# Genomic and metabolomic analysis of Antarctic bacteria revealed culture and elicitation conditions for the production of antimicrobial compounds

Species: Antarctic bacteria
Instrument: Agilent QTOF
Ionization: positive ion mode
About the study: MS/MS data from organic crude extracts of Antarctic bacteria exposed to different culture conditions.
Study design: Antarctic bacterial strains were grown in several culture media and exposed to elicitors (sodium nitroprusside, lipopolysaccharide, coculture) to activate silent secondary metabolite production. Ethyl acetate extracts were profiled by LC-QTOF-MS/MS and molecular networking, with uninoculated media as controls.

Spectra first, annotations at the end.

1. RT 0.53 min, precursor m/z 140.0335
# big peaks (over 50%)
50.014, 51.022 [C4H3+ (C2H3NO3 lost)]
# mid-size peaks (10 to 50%)
52.016, 54.004, 55.934, 75.009, 76.015, 89.035
# small peaks (up to 10%)
64.019 [C4H2N+ (C2H4O3 lost)], 69.005
2. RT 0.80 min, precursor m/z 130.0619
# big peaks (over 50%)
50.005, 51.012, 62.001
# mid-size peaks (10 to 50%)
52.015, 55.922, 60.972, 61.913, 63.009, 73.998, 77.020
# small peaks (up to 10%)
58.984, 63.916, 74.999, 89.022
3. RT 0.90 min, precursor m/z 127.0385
# big peaks (over 50%)
50.015, 51.023 [C4H3+ (C2H4O3 lost)]
# mid-size peaks (10 to 50%)
53.002 [C3HO+ (C3H6O2 lost)]
# small peaks (up to 10%)
57.935, 86.010

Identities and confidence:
1 (140.0335): C6H6NO3+; most likely C6H5NO3 as [M+H]+. No structure assigned. Likely class: Pyridines and derivatives.
Structure candidates for C6H5NO3 [M+H]+, most likely first: Picolinic acid N-oxide, O=C(O)c1cccc[n+]1[O-] (0.12) | Isonicotinic acid N-oxide, O=C(O)c1cc[n+]([O-])cc1 (0.05) | other (0.83)
2 (130.0619): Not annotated.
3 (127.0385): Ion formula C6H7O3+; adduct and structure open. Estimated probability 0.99.
